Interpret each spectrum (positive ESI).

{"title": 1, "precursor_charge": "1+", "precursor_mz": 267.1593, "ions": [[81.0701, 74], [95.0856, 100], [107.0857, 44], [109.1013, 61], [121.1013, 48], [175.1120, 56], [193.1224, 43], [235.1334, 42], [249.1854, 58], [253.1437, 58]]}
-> Composition C15H23O4+; not identified further. (p = 1.00). tR 595 s.
Peaks: 253.1437 C14H21O4+ (CH2 lost) | 235.1334 C14H19O3+ (CH4O lost) | 193.1224 C12H17O2+ (C3H6O2 lost) | 175.1120 C12H15O+ (C3H8O3 lost) | 121.1013 C9H13+ | 109.1013 C8H13+ | 107.0857 C8H11+ | 95.0856 C7H11+ | 81.0701 C6H9+

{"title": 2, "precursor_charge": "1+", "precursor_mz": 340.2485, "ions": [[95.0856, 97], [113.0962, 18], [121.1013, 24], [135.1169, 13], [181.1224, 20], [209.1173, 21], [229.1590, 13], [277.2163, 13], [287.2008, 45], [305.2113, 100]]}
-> C19H34NO4+; most likely C19H30O4 as [M+NH4]+. No structure assigned. (p = 0.98). tR 592 s.
Peaks: 305.2113 C19H29O3+ (H2O + NH3 lost) | 287.2008 C19H27O2+ (2 H2O + NH3 lost) | 277.2163 C18H29O2+ (CH5NO2 lost) | 229.1590 C16H21O+ | 209.1173 C12H17O3+ | 181.1224 C11H17O2+ | 135.1169 C10H15+ | 121.1013 C9H13+ | 113.0962 C7H13O+ | 95.0856 C7H11+

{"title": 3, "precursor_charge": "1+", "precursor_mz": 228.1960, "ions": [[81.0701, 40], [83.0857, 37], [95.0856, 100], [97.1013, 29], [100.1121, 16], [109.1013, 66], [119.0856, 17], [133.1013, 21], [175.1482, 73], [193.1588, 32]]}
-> Composition C13H26NO2+; not identified further. Class: Fatty Acyls. (p = 1.00). tR 569 s.
Peaks: 193.1588 C13H21O+ (H2O + NH3 lost) | 175.1482 C13H19+ (2 H2O + NH3 lost) | 133.1013 C10H13+ (C3H13NO2 lost) | 119.0856 C9H11+ | 109.1013 C8H13+ | 100.1121 C6H14N+ | 97.1013 C7H13+ | 95.0856 C7H11+ | 83.0857 C6H11+ | 81.0701 C6H9+

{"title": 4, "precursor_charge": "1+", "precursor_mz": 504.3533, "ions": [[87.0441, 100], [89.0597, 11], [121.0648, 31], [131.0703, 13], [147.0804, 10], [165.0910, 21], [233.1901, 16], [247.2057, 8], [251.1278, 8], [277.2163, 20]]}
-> C26H50NO8+; most likely C26H46O8 as [M+NH4]+. No structure assigned. (p = 0.85). tR 612 s.
Peaks: 277.2163 C18H29O2+ | 251.1278 C14H19O4+ | 247.2057 C17H27O+ | 233.1901 C16H25O+ | 165.0910 C10H13O2+ | 147.0804 C10H11O+ | 131.0703 C6H11O3+ | 121.0648 C8H9O+ | 89.0597 C4H9O2+ | 87.0441 C4H7O2+

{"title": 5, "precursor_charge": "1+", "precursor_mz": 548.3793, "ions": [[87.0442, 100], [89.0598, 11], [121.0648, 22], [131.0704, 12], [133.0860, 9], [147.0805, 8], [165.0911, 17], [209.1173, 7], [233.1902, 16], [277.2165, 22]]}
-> C28H54NO9+; most likely C28H50O9 as [M+NH4]+. No structure assigned. (p = 0.95). tR 614 s.
Peaks: 277.2165 C18H29O2+ | 233.1902 C16H25O+ | 209.1173 C12H17O3+ | 165.0911 C10H13O2+ | 147.0805 C10H11O+ | 133.0860 C6H13O3+ | 131.0704 C6H11O3+ | 121.0648 C8H9O+ | 89.0598 C4H9O2+ | 87.0442 C4H7O2+

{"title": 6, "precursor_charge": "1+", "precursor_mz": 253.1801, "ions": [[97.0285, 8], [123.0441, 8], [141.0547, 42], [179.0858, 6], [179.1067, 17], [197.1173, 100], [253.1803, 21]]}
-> C15H25O3+; most likely C15H24O3 as [M+H]+. No structure assigned. (p = 0.92). tR 601 s.
Peaks: 253.1803 C15H25O3+ (precursor) | 197.1173 C11H17O3+ (C4H8 lost) | 179.1067 C11H15O2+ (C4H10O lost) | 141.0547 C7H9O3+ | 123.0441 C7H7O2+ | 97.0285 C5H5O2+
Ranked candidates for C15H24O3 [M+H]+: 5,7-ditert-butyl-8-oxabicyclo[3.2.1]octane-3,6-dione, CC(C)(C)C1C(=O)C2(C(C)(C)C)CC(=O)CC1O2 (0.09) | CC(C)(C)CC(=O)C=CC=CC(=O)OC(C)(C)C (in silico) (0.04) | something else (0.87)

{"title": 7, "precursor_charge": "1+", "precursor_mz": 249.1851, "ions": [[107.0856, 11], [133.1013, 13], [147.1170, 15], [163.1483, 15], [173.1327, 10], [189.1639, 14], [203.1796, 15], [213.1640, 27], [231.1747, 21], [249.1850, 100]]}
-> Composition C16H25O2+; not identified further. (p = 1.00). tR 604 s.
Peaks: 249.1850 C16H25O2+ (precursor) | 231.1747 C16H23O+ (H2O lost) | 213.1640 C16H21+ (2 H2O lost) | 203.1796 C15H23+ (CH2O2 lost) | 189.1639 C14H21+ (C2H4O2 lost) | 173.1327 C13H17+ (C3H8O2 lost) | 163.1483 C12H19+ (C4H6O2 lost) | 147.1170 C11H15+ | 133.1013 C10H13+ | 107.0856 C8H11+

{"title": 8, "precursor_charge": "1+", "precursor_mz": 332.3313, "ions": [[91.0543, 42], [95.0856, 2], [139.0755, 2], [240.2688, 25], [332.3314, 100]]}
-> Benzyl-dimethyl-tetradecylammonium, CCCCCCCCCCCCCC[N+](C)(C)Cc1ccccc1 or a close isomer (C23H42N, [M]+). Class: Benzene and substituted derivatives. (p = 0.92). tR 612 s.
Peaks: 332.3314 C23H42N+ (precursor) | 240.2688 C16H34N+ (C7H8 lost) | 95.0856 C7H11+ | 91.0543 C7H7+
Ranked candidates for C23H42N [M]+: Benzyl-dimethyl-tetradecylammonium, CCCCCCCCCCCCCC[N+](C)(C)Cc1ccccc1 (0.92) | something else (0.08)

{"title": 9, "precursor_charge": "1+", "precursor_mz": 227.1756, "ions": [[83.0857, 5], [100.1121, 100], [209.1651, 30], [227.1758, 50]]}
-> Composition C12H23N2O2+; not identified further. (p = 1.00). tR 596 s.
Peaks: 227.1758 C12H23N2O2+ (precursor) | 209.1651 C12H21N2O+ (H2O lost) | 100.1121 C6H14N+ | 83.0857 C6H11+

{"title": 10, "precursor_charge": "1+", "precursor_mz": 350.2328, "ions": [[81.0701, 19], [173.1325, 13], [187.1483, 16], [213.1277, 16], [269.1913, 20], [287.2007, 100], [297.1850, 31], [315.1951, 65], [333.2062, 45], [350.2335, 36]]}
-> C20H32NO4+; most likely C20H28O4 as [M+NH4]+. No structure assigned. (p = 0.98). tR 573 s.
Peaks: 350.2335 C20H32NO4+ (precursor) | 333.2062 C20H29O4+ (NH3 lost) | 315.1951 C20H27O3+ (H2O + NH3 lost) | 297.1850 C20H25O2+ (2 H2O + NH3 lost) | 287.2007 C19H27O2+ (CH5NO2 lost) | 187.1483 C14H19+ | 173.1325 C13H17+ | 81.0701 C6H9+

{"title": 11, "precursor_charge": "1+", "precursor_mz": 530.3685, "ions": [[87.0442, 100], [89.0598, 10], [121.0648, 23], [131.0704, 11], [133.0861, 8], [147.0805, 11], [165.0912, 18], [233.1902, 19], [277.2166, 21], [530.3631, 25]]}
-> C28H52NO8+; most likely C28H48O8 as [M+NH4]+. No structure assigned. (p = 0.94). tR 617 s.
Peaks: 530.3631 C28H52NO8+ (precursor) | 277.2166 C18H29O2+ | 233.1902 C16H25O+ | 165.0912 C10H13O2+ | 147.0805 C10H11O+ | 131.0704 C6H11O3+ | 121.0648 C8H9O+ | 87.0442 C4H7O2+

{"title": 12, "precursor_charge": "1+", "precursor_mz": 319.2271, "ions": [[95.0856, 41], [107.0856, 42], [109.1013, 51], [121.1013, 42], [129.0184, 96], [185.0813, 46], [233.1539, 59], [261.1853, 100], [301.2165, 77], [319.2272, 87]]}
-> Composition C20H31O3+; not identified further. (p = 1.00). tR 596 s.
Peaks: 319.2272 C20H31O3+ (precursor) | 301.2165 C20H29O2+ (H2O lost) | 261.1853 C17H25O2+ (C3H6O lost) | 233.1539 C15H21O2+ (C5H10O lost) | 121.1013 C9H13+ | 109.1013 C8H13+ | 107.0856 C8H11+ | 95.0856 C7H11+

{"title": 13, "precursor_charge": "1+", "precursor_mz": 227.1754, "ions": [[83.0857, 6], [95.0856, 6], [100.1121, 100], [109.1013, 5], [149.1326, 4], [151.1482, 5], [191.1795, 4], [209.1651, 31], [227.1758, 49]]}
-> Composition C12H23N2O2+; not identified further. (p = 1.00). tR 590 s.
Peaks: 227.1758 C12H23N2O2+ (precursor) | 209.1651 C12H21N2O+ (H2O lost) | 151.1482 C11H19+ (CH4N2O2 lost) | 149.1326 C11H17+ (CH6N2O2 lost) | 109.1013 C8H13+ | 100.1121 C6H14N+ | 95.0856 C7H11+ | 83.0857 C6H11+

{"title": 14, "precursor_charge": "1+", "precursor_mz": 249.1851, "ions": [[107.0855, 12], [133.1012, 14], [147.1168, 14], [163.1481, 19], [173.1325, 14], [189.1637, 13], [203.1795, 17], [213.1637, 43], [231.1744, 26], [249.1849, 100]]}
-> Composition C16H25O2+; not identified further. (p = 1.00). tR 598 s.
Peaks: 249.1849 C16H25O2+ (precursor) | 231.1744 C16H23O+ (H2O lost) | 213.1637 C16H21+ (2 H2O lost) | 203.1795 C15H23+ (CH2O2 lost) | 189.1637 C14H21+ (C2H4O2 lost) | 173.1325 C13H17+ (C3H8O2 lost) | 163.1481 C12H19+ (C4H6O2 lost) | 147.1168 C11H15+ | 133.1012 C10H13+ | 107.0855 C8H11+

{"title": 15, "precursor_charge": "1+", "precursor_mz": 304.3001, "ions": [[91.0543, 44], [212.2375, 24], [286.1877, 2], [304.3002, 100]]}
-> Benzododecinium, CCCCCCCCCCCC[N+](C)(C)Cc1ccccc1 or a close isomer (C21H38N, [M]+). Class: Benzene and substituted derivatives. (p = 0.94). tR 600 s.
Peaks: 304.3002 C21H38N+ (precursor) | 212.2375 C14H30N+ (C7H8 lost) | 91.0543 C7H7+
Ranked candidates for C21H38N [M]+: Benzododecinium, CCCCCCCCCCCC[N+](C)(C)Cc1ccccc1 (0.94) | something else (0.06)

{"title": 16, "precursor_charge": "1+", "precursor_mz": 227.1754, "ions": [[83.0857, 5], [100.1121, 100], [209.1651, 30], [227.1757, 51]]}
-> Composition C12H23N2O2+; not identified further. (p = 1.00). tR 584 s.
Peaks: 227.1757 C12H23N2O2+ (precursor) | 209.1651 C12H21N2O+ (H2O lost) | 100.1121 C6H14N+ | 83.0857 C6H11+

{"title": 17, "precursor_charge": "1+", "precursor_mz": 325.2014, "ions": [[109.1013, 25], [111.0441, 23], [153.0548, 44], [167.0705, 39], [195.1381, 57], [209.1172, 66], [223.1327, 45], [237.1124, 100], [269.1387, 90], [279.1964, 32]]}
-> Best ion formula, uncertain: C18H29O5+. (p = 0.75). tR 595 s.
Peaks: 279.1964 C17H27O3+ (CH2O2 lost) | 269.1387 C14H21O5+ (C4H8 lost) | 237.1124 C13H17O4+ (C5H12O lost) | 223.1327 C13H19O3+ | 209.1172 C12H17O3+ | 195.1381 C12H19O2+ | 167.0705 C9H11O3+ | 153.0548 C8H9O3+ | 111.0441 C6H7O2+ | 109.1013 C8H13+

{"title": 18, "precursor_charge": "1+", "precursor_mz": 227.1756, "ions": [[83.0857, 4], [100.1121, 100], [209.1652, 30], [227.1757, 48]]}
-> Composition C12H23N2O2+; not identified further. (p = 1.00). tR 572 s.
Peaks: 227.1757 C12H23N2O2+ (precursor) | 209.1652 C12H21N2O+ (H2O lost) | 100.1121 C6H14N+ | 83.0857 C6H11+

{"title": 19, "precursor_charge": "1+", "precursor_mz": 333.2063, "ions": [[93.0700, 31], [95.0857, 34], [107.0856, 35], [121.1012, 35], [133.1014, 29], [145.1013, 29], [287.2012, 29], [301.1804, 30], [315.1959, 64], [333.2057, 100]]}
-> Composition C20H29O4+; not identified further. (p = 1.00). tR 596 s.
Peaks: 333.2057 C20H29O4+ (precursor) | 315.1959 C20H27O3+ (H2O lost) | 301.1804 C19H25O3+ (CH4O lost) | 287.2012 C19H27O2+ (CH2O2 lost) | 145.1013 C11H13+ | 133.1014 C10H13+ | 121.1012 C9H13+ | 107.0856 C8H11+ | 95.0857 C7H11+ | 93.0700 C7H9+

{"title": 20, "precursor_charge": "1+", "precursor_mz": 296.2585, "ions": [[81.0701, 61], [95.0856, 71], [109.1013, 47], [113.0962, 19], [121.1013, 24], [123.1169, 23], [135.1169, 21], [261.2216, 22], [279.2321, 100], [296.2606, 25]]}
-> Composition C18H34NO2+; not identified further. (p = 1.00). tR 614 s.
Peaks: 296.2606 C18H34NO2+ (precursor) | 279.2321 C18H31O2+ (NH3 lost) | 261.2216 C18H29O+ (H2O + NH3 lost) | 135.1169 C10H15+ | 123.1169 C9H15+ | 121.1013 C9H13+ | 113.0962 C7H13O+ | 109.1013 C8H13+ | 95.0856 C7H11+ | 81.0701 C6H9+

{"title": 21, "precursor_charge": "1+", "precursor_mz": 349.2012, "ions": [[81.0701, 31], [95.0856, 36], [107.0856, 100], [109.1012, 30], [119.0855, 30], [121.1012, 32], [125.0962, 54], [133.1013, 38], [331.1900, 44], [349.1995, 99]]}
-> Composition C20H29O5+; not identified further. (p = 1.00). tR 576 s.
Peaks: 349.1995 C20H29O5+ (precursor) | 331.1900 C20H27O4+ (H2O lost) | 133.1013 C10H13+ | 125.0962 C8H13O+ | 121.1012 C9H13+ | 119.0855 C9H11+ | 109.1012 C8H13+ | 107.0856 C8H11+ | 95.0856 C7H11+ | 81.0701 C6H9+

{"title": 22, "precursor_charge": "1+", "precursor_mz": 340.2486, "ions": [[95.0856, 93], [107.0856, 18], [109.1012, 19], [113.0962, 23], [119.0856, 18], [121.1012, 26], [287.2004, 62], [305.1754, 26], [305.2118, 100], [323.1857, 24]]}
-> C19H34NO4+; most likely C19H30O4 as [M+NH4]+. No structure assigned. (p = 0.99). tR 572 s.
Peaks: 305.2118 C19H29O3+ (H2O + NH3 lost) | 287.2004 C19H27O2+ (2 H2O + NH3 lost) | 121.1012 C9H13+ | 119.0856 C9H11+ | 113.0962 C7H13O+ | 109.1012 C8H13+ | 107.0856 C8H11+ | 95.0856 C7H11+

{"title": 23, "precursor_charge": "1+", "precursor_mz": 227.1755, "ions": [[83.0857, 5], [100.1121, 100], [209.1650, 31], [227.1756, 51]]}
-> Composition C12H23N2O2+; not identified further. (p = 1.00). tR 578 s.
Peaks: 227.1756 C12H23N2O2+ (precursor) | 209.1650 C12H21N2O+ (H2O lost) | 100.1121 C6H14N+ | 83.0857 C6H11+

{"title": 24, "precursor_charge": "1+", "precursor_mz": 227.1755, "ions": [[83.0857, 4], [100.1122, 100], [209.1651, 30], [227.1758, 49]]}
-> Composition C12H23N2O2+; not identified further. (p = 1.00). tR 608 s.
Peaks: 227.1758 C12H23N2O2+ (precursor) | 209.1651 C12H21N2O+ (H2O lost) | 100.1122 C6H14N+ | 83.0857 C6H11+

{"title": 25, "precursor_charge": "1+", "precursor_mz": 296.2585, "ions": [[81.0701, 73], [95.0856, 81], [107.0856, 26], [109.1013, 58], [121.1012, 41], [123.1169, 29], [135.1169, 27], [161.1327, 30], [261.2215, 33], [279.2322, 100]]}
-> Composition C18H34NO2+; not identified further. (p = 1.00). tR 608 s.
Peaks: 279.2322 C18H31O2+ (NH3 lost) | 261.2215 C18H29O+ (H2O + NH3 lost) | 161.1327 C12H17+ | 135.1169 C10H15+ | 123.1169 C9H15+ | 121.1012 C9H13+ | 109.1013 C8H13+ | 107.0856 C8H11+ | 95.0856 C7H11+ | 81.0701 C6H9+

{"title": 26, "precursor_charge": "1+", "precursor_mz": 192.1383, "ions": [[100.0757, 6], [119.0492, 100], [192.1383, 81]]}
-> Composition C12H18NO+; not identified further. Class: Benzene and substituted derivatives. (p = 1.00). tR 605 s.
Peaks: 192.1383 C12H18NO+ (precursor) | 119.0492 C8H7O+ (C4H11N lost) | 100.0757 C5H10NO+ (C7H8 lost)

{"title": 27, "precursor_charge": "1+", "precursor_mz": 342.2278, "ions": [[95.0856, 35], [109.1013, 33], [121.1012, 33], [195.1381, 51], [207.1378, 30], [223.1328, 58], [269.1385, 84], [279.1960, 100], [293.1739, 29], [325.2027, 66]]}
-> C18H32NO5+; most likely C18H28O5 as [M+NH4]+. No structure assigned. (p = 0.94). tR 597 s.
Peaks: 279.1960 C17H27O3+ (CH5NO2 lost) | 269.1385 C14H21O5+ (C4H11N lost) | 223.1328 C13H19O3+ | 207.1378 C13H19O2+ | 195.1381 C12H19O2+ | 121.1012 C9H13+ | 109.1013 C8H13+ | 95.0856 C7H11+
Ranked candidates for C18H28O5 [M+NH4]+: Hymeglusin, CC(=CC(=O)O)C=C(C)CC(C)CCCCC1OC(=O)C1CO (0.39) | CC(C)C1C(=O)OC2OC3(C)CCC4C(C)CCC1(C)C24OO3 (0.06) | CC(C)CC1C(=O)OC2OC3(C)CCC4C(C)CCC1C24OO3 (0.05) | CCCCC1C(=O)OC2OC3(C)CCC4C(C)CCC1C24OO3 (0.04) | 3-(2,5-dioxo-4-undecylfuran-3-yl)propanoic acid, CCCCCCCCCCCC1=C(CCC(=O)O)C(=O)OC1=O (0.03) | something else (0.43)

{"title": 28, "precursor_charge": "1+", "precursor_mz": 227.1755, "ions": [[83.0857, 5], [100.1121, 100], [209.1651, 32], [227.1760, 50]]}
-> Composition C12H23N2O2+; not identified further. (p = 1.00). tR 602 s.
Peaks: 227.1760 C12H23N2O2+ (precursor) | 209.1651 C12H21N2O+ (H2O lost) | 100.1121 C6H14N+ | 83.0857 C6H11+

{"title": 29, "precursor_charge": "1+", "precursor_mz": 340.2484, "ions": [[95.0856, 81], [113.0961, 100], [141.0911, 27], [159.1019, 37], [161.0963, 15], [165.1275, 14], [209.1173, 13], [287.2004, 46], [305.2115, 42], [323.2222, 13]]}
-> C19H34NO4+; most likely C19H30O4 as [M+NH4]+. No structure assigned. (p = 0.96). tR 578 s.
Peaks: 323.2222 C19H31O4+ (NH3 lost) | 305.2115 C19H29O3+ (H2O + NH3 lost) | 287.2004 C19H27O2+ (2 H2O + NH3 lost) | 209.1173 C12H17O3+ | 165.1275 C11H17O+ | 161.0963 C11H13O+ | 159.1019 C8H15O3+ | 141.0911 C8H13O2+ | 113.0961 C7H13O+ | 95.0856 C7H11+

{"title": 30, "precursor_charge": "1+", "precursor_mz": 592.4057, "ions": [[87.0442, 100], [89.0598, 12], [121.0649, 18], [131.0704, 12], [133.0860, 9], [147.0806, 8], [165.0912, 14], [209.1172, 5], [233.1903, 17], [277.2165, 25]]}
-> C30H58NO10+; most likely C30H54O10 as [M+NH4]+. No structure assigned. (p = 0.87). tR 615 s.
Peaks: 277.2165 C18H29O2+ | 233.1903 C16H25O+ | 209.1172 C12H17O3+ | 165.0912 C10H13O2+ | 147.0806 C10H11O+ | 133.0860 C6H13O3+ | 131.0704 C6H11O3+ | 121.0649 C8H9O+ | 89.0598 C4H9O2+ | 87.0442 C4H7O2+

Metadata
Source given for the study: environmental samples
MS platform: Q Exactive
Study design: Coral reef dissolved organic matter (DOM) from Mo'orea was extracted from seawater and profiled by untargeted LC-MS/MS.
Method: Q Exactive LC-MS/MS, PPL extract
Setting: coral reef, Mo'orea
Material: seawater DOM (PPL extract)
Study: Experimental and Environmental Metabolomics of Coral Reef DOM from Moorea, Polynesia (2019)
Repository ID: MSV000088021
